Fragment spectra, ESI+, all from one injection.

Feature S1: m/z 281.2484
83.0855 Th, 22 C6H11+
97.1013 Th, 50 C7H13+
111.1174 Th, 33 C8H15+
125.1334 Th, 25 C9H17+
161.1335 Th, 17
245.2274 Th, 52 C18H29+
246.2290 Th, 14
263.2387 Th, 100 C18H31O+
264.2414 Th, 17
281.2481 Th, 30 C18H33O2+ (precursor)
What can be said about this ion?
Ion formula C18H33O2+; adduct and structure open. Likely class: Fatty Acyls. Observed at 6.3 min.

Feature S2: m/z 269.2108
95.0847 Th, 19 C7H11+
99.0807 Th, 20 C6H11O+
119.0867 Th, 20 C9H11+
125.0967 Th, 21 C8H13O+
135.1172 Th, 19 C10H15+
147.1163 Th, 26 C11H15+
155.1070 Th, 19 C9H15O2+
205.1983 Th, 23
251.1997 Th, 100 C16H27O2+
252.2047 Th, 21
Annotation?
Ion formula C16H29O3+; adduct and structure open. Observed at 5.9 min.

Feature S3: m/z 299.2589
81.0721 Th, 13
83.0856 Th, 16 C6H11+
97.1013 Th, 21 C7H13+
109.1021 Th, 21 C8H13+
125.1329 Th, 14 C9H17+
245.2285 Th, 22 C18H29+
263.2389 Th, 32 C18H31O+
281.2477 Th, 51 C18H33O2+
282.2552 Th, 14
299.2581 Th, 100 C18H35O3+ (precursor)
What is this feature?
Ion formula C18H35O3+; adduct and structure open. Observed at 5.6 min.

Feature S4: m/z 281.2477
83.0866 Th, 22 C6H11+
95.0854 Th, 30 C7H11+
97.0997 Th, 29 C7H13+
111.1175 Th, 38 C8H15+
133.1005 Th, 21 C10H13+
137.0963 Th, 24 C9H13O+
155.1445 Th, 31 C10H19O+
245.2273 Th, 35 C18H29+
263.2370 Th, 52 C18H31O+
281.2494 Th, 100 C18H33O2+ (precursor)
What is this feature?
Ion formula C18H33O2+; adduct and structure open. Observed at 5.7 min.

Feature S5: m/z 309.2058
93.0689 Th, 19 C7H9+
151.1168 Th, 16
165.0899 Th, 24 C10H13O2+
179.1044 Th, 17
193.1221 Th, 48 C12H17O2+
245.1868 Th, 15
275.1995 Th, 21
291.1960 Th, 100 C18H27O3+
292.2015 Th, 23
293.2095 Th, 48
Which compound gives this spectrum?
Tentative composition C18H29O4+. Observed at 6.0 min.

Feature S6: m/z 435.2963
89.0592 Th, 35 C4H9O2+
145.1228 Th, 68 C8H17O2+
155.0701 Th, 100 C8H11O3+
157.0837 Th, 14
163.1324 Th, 86 C8H19O3+
217.1076 Th, 32 C10H17O5+
255.1582 Th, 31
273.1701 Th, 21 C14H25O5+
317.1967 Th, 48 C16H29O6+
318.1989 Th, 13
What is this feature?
Tentative: Bis[2-(2-butoxyethoxy)ethyl] hexandioate (C22H42O8, [M+H]+), CCCCOCCOCCOC(=O)CCCCC(=O)OCCOCCOCCCC, or a close isomer. Observed at 6.1 min.

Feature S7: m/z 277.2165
95.0868 Th, 12 C7H11+
109.1026 Th, 25 C8H13+
119.0852 Th, 12 C9H11+
135.1228 Th, 14
149.1330 Th, 26 C11H17+
151.1126 Th, 16 C10H15O+
161.1361 Th, 16
179.1420 Th, 14 C12H19O+
260.2018 Th, 14
277.2174 Th, 100 C18H29O2+ (precursor)
What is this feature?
Ion formula C18H29O2+; adduct and structure open. Observed at 6.3 min.

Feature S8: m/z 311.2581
109.1022 Th, 22 C8H13+
121.1023 Th, 24 C9H13+
123.1173 Th, 30 C9H15+
141.1270 Th, 31 C9H17O+
169.1239 Th, 35 C10H17O2+
169.1582 Th, 31 C11H21O+
183.1355 Th, 47
279.2317 Th, 100 C18H31O2+
280.2377 Th, 33
311.2583 Th, 75 C19H35O3+ (precursor)
What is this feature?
Ion formula C19H35O3+; adduct and structure open. Observed at 7.4 min.

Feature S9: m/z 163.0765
105.0339 Th, 77 C7H5O+
106.0364 Th, 4
163.0764 Th, 100 C10H11O2+ (precursor)
What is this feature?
Ion formula C10H11O2+; adduct and structure open. Observed at 6.2 min.
Structure candidates, most likely first: Allyl benzoate, C=CCOC(=O)c1ccccc1 as [M+H]+, p=30% | Benzoylacetone, CC(=O)CC(=O)c1ccccc1 as [M+H]+, p=11% | 3-hydroxypropyl benzoate, O=C(OCCCO)c1ccccc1 as [M+H-H2O]+, p=6% | not listed, p=53%

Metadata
Source: Homo sapiens
Acquired on: maXis (Bruker Daltonics maXis series)
Preparation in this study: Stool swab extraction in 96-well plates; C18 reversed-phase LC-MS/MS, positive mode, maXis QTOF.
This injection: material: human stool
Dataset: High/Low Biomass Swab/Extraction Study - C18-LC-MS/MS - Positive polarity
Tags: HighBiomass, LowBiomass
